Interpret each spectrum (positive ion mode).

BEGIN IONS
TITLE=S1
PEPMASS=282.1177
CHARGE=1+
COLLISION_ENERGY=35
120.066 100 C4H10NO3+
74.061 54 C3H8NO+
102.055 50 C4H8NO2+
98.060 41 C5H8NO+
116.071 38 C5H10NO2+
144.066 33 C6H10NO3+
85.029 33 C4H5O2+
162.076 28 C6H12NO4+
246.097 16 C10H16NO6+ loss of 2 H2O
97.029 16 C5H5O2+
END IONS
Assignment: Likely formula C10H19NO8 ([M+H]+, ion C10H20NO8+). Confidence 0.98. RT 414 s.
Chance of each structure for C10H19NO8 [M+H]+: 0.17 CC(O)C(NC1OC(CO)C(O)C(O)C1O)C(=O)O; 0.10 O-(alpha-mannosyl)-threonine, CC(OC1OC(CO)C(O)C(O)C1O)C(N)C(=O)O; 0.05 CC(O)C(NC1(CO)OC(CO)C(O)C1O)C(=O)O; 0.68 something else

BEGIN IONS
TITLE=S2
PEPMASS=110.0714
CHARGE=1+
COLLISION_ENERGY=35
110.072 100 precursor
83.061 41 C4H7N2+ loss of HCN
93.045 31 C5H5N2+ loss of NH3
81.045 3 C4H5N2+ loss of CH3N
82.053 1
56.050 1
END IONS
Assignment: The ion is C5H8N3+. May be an in-source fragment. Confidence 1.00. RT 424 s.

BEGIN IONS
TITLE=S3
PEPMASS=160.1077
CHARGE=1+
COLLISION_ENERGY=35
160.108 100 precursor
101.060 59 C5H9O2+ loss of CH5N3
100.076 35 C5H10NO+ loss of CH4N2O
118.087 9 C5H12NO2+ loss of CH2N2
83.050 6 C5H7O+ loss of CH7N3O
60.056 6
60.082 6 C3H10N+
143.082 3 C6H11N2O2+ loss of NH3
125.071 2
82.065 2
END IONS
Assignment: Likely formula C6H13N3O2 ([M+H]+, ion C6H14N3O2+). Confidence 1.00. RT 456 s.
Chance of each structure for C6H13N3O2 [M+H]+: 0.21 delta-guanidinovaleric acid, N=C(N)NCCCCC(=O)O; 0.79 something else

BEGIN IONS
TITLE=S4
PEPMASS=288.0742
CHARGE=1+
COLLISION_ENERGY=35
126.022 100 C2H8NO3S+
168.032 65 C4H10NO4S+
138.022 40 C3H8NO3S+
97.029 31 C5H5O2+
252.053 21 C8H14NO6S+ loss of 2 H2O
85.029 21 C4H5O2+
204.032 15 C7H10NO4S+ loss of CH8O4
108.012 12 C2H6NO2S+
234.043 9 C8H12NO5S+ loss of 3 H2O
192.032 8 C6H10NO4S+ loss of C2H8O4
END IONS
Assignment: Likely formula C8H17NO8S ([M+H]+, ion C8H18NO8S+). Confidence 0.98. RT 462 s.
Chance of each structure for C8H17NO8S [M+H]+: 0.24 O=C(CNCCS(=O)(=O)O)C(O)C(O)C(O)CO; 0.12 O=CC(NCCS(=O)(=O)O)C(O)C(O)C(O)CO (in silico); 0.64 something else

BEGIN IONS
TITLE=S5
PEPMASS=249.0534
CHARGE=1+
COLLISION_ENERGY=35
203.048 100 C7H11N2O3S+ loss of CH2O2
100.022 47 C4H6NS+
146.027 37 C5H8NO2S+
162.022 25 C5H8NO3S+ loss of C3H5NO2
116.017 24 C4H6NOS+
144.011 16 C5H6NO2S+
88.040 11 C3H6NO2+
157.043 10 C6H9N2OS+ loss of C2H4O4
76.040 6 C2H6NO2+
128.017 4 C5H6NOS+
END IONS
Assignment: Likely formula C8H12N2O5S ([M+H]+, ion C8H13N2O5S+). Confidence 0.99. RT 496 s.
Chance of each structure for C8H12N2O5S [M+H]+: 0.17 CC1(C(=O)O)NC(C(=O)NCC(=O)O)CS1 (in silico); 0.03 O=C(O)CNC(=O)C1CSCC(C(=O)O)N1 (in silico); 0.80 something else

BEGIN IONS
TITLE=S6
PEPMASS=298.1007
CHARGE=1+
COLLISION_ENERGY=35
136.062 100
151.048 84 C5H8N2NaO2+
152.032 54 C5H7NNaO3+
169.058 47 C5H10N2NaO3+
253.080 23 C9H14N2NaO5+ loss of CH3NO
280.091 16 C10H15N3NaO5+ loss of H2O
177.033 14
123.053 12 C4H8N2NaO+
267.959 11
263.065 10
END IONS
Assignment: gamma-Glutamylglutamine, NC(=O)CCC(NC(=O)CCC(N)C(=O)O)C(=O)O or a close isomer (C10H17N3O6, [M+Na]+). Likely class: Carboxylic acids and derivatives. Confidence 0.91. RT 512 s.
Chance of each structure for C10H17N3O6 [M+Na]+: 0.32 gamma-Glutamylglutamine, NC(=O)CCC(NC(=O)CCC(N)C(=O)O)C(=O)O; 0.08 GEQ dipeptide, NC(CCC(=O)NC(=O)CCC(N)C(=O)O)C(=O)O; 0.60 something else

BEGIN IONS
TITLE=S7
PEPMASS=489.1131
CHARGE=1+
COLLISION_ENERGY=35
184.073 100 C5H15NO4P+
264.040 83
427.196 24
273.823 22
79.021 21
307.378 21
447.160 21
83.100 20
277.009 20
420.041 20
END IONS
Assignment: The ion is C14H27N4O11P2+. Likely class: Pyrimidine nucleotides. Confidence 0.97. RT 525 s.

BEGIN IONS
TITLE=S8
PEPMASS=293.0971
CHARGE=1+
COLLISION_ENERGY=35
132.066 100 C5H10NO3+
160.061 93 C6H10NO4+
114.055 15 C5H8NO2+
88.040 13 C3H6NO2+
86.061 10 C4H8NO+
257.854 6
131.138 6
127.035 5
103.933 5
END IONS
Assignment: Putatively EDTA (C10H16N2O8, [M+H]+): O=C(O)CN(CCN(CC(=O)O)CC(=O)O)CC(=O)O Isomers are not excluded. Class: Organic acids and derivatives / Carboxylic acids and derivatives. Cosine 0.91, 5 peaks. RT 555 s.

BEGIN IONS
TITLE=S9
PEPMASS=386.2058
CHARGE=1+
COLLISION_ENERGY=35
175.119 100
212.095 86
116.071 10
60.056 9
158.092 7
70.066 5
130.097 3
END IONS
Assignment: Unknown. RT 742 s.

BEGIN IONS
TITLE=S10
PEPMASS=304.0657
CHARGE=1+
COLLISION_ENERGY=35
194.045 100 C9H8NO4+
212.055 99 C9H10NO5+ loss of C2H4O4
84.045 76 C4H6NO+
166.050 35 C8H8NO3+
85.029 25 C4H5O2+
102.055 24 C4H8NO2+
184.061 17 C8H10NO4+
174.040 17 C6H8NO5+
156.029 14 C6H6NO4+
176.034 12 C9H6NO3+
END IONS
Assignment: The ion is C11H14NO9+. Likely class: Carboxylic acids and derivatives. Confidence 1.00. RT 758 s.
Chance of each structure: 0.17 O=C(O)CCC(C(=O)O)N1C(=O)CC(O)(CC(=O)O)C1=O as [M+H]+; 0.07 O=C(O)CCC(NC(=O)CC(O)(CC(=O)O)C(=O)O)C(=O)O as [M+H-H2O]+; 0.76 something else

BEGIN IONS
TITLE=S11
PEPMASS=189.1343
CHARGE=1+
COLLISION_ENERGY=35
144.113 100 C6H14N3O+ loss of CH3NO
189.135 76 precursor
84.081 56 C5H10N+
130.087 30 C6H12NO2+ loss of CH5N3
172.109 20 C7H14N3O2+ loss of NH3
END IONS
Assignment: The ion is C7H17N4O2+. Likely class: Carboxylic acids and derivatives. Confidence 1.00. RT 798 s.

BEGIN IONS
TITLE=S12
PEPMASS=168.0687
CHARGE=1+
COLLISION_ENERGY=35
168.069 100 precursor
123.011 11 C3H7O3S+ loss of C2H7N
111.017 5
51.012 3
END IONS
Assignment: The ion is C5H14NO3S+. May be an in-source fragment. Confidence 0.91. RT 1357 s.

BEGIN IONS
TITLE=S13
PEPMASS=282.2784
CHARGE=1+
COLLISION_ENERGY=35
83.086 100 C6H11+
69.071 77 C5H9+
95.086 52 C7H11+
97.102 48 C7H13+
162.967 35
71.086 32 C5H11+
146.835 30
109.102 29 C8H13+
END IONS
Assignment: The ion is C18H36NO+. Confidence 1.00. RT 1479 s.

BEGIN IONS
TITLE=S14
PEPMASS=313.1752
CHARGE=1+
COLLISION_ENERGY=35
193.134 100 C11H17N2O+
91.055 57 C7H7+
165.139 16 C10H17N2+
149.024 11 C8H5O3+
164.107 10 C10H14NO+
239.139 9 C12H19N2O3+ loss of C3H6O2
176.108 9 C11H14NO+
221.130 7
148.113 6 C10H14N+
300.230 6
END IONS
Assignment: Best formula C15H24N2O5 as [M+H]+; not identified further. RT 1668 s.

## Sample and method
Organism: Mus musculus
Instrument: Thermo Q Exactive Orbitrap
Preparation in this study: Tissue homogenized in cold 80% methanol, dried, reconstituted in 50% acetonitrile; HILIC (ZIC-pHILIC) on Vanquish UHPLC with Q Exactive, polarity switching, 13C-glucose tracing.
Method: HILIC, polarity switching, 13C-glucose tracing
Material: placenta
Genotype: wild type
Sample: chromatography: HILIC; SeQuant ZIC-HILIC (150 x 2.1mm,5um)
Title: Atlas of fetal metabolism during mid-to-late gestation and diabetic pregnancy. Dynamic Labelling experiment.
